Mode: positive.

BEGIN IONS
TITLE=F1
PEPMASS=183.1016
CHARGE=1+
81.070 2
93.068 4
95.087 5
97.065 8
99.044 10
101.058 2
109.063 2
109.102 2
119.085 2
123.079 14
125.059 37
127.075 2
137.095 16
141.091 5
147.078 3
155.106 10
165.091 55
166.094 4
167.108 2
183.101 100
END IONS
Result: Composition C10H15O3+; not identified further. Estimated probability 1.00. It comes off at 1.4 min.
Peak formulas, by exact mass: 97.065 C6H9O+ (loss of C4H6O2) | 99.044 C5H7O2+ (loss of C5H8O) | 119.085 C9H11+ (loss of CH2O2 + H2O) | 123.079 C8H11O+ (loss of C2H4O2) | 125.059 C7H9O2+ (loss of C3H6O) | 127.075 C7H11O2+ (loss of C3H4O) | 137.095 C9H13O+ (loss of CH2O2) | 141.091 C8H13O2+ (loss of C2H2O) | 155.106 C9H15O2+ (loss of CO) | 165.091 C10H13O2+ (loss of H2O) | 183.101 precursor

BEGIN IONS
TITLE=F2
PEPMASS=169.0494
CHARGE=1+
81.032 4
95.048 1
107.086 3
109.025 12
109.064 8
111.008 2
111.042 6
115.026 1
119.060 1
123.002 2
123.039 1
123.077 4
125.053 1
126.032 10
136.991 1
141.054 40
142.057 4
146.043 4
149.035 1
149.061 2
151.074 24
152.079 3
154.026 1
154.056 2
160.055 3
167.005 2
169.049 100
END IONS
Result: Likely formula C8H8O4 ([M+H]+, ion C8H9O4+). Estimated probability 0.95. It comes off at 1.5 min.
Chance of each structure for C8H8O4 [M+H]+: 2,6-Dimethoxyquinone, COC1=CC(=O)C=C(OC)C1=O, p=0.11 | 3-methoxy-6-methylcyclohex-5-ene-1,2,4-trione, COC1C(=O)C=C(C)C(=O)C1=O, p=0.11 | 3-hydroxy-4-methoxy-6-oxocyclohexa-2,4-diene-1-carbaldehyde, COC1=CC(=O)C(C=O)C=C1O, p=0.06 | something else, p=0.72
Peak formulas, by exact mass: 81.032 C5H5O+ (loss of C3H4O3) | 111.008 C5H3O3+ (loss of C3H6O) | 126.032 C6H6O3+• | 141.054 C7H9O3+ (loss of CO) | 169.049 precursor

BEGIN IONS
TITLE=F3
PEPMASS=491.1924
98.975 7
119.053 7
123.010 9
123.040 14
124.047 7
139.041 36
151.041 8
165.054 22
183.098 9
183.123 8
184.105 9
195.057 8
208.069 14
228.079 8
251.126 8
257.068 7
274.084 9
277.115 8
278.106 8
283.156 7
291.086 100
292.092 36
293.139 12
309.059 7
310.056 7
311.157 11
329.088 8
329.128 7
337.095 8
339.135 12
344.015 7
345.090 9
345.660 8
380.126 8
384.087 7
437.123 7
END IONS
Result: Unknown. It comes off at 1.5 min.

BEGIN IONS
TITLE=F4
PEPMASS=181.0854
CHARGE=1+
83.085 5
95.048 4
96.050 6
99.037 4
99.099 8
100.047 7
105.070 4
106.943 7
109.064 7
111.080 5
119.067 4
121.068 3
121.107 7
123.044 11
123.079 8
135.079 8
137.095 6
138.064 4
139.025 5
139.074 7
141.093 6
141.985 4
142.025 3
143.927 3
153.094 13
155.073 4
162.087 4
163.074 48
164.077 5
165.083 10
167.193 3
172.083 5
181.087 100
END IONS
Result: Composition C10H13O3+; not identified further. Estimated probability 0.94. It comes off at 1.7 min.
Peak formulas, by exact mass: 83.085 C6H11+ (loss of C4H2O3) | 105.070 C8H9+ (loss of C2H4O3) | 109.064 C7H9O+ (loss of C3H4O2) | 111.080 C7H11O+ (loss of C3H2O2) | 123.044 C7H7O2+ (loss of C3H6O) | 123.079 C8H11O+ (loss of C2H2O2) | 135.079 C9H11O+ (loss of CH2O2) | 137.095 C9H13O+ (loss of CO2) | 139.074 C8H11O2+ (loss of C2H2O) | 163.074 C10H11O2+ (loss of H2O) | 181.087 precursor

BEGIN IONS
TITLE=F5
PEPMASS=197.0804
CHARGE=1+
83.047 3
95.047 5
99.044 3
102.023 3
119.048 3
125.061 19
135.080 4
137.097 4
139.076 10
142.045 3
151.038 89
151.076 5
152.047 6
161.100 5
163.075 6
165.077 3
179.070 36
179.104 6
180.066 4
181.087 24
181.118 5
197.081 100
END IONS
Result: Likely formula C10H12O4 ([M+H]+, ion C10H13O4+). Estimated probability 0.93. It comes off at 1.9 min.
Chance of each structure for C10H12O4 [M+H]+: beta-Hydroxypropiovanillone, COc1cc(C(=O)CCO)ccc1O, p=0.17 | Ethyl vanillate, CCOC(=O)c1ccc(O)c(OC)c1, p=0.07 | 2,4'-dihydroxy-3'-methoxypropiophenone, COc1cc(C(=O)C(C)O)ccc1O, p=0.03 | something else, p=0.73
Peak formulas, by exact mass: 135.080 C9H11O+ (loss of CH2O3) | 139.076 C8H11O2+ (loss of C2H2O2) | 151.038 C8H7O3+ (loss of C2H6O) | 151.076 C9H11O2+ (loss of CH2O2) | 179.070 C10H11O3+ (loss of H2O) | 197.081 precursor
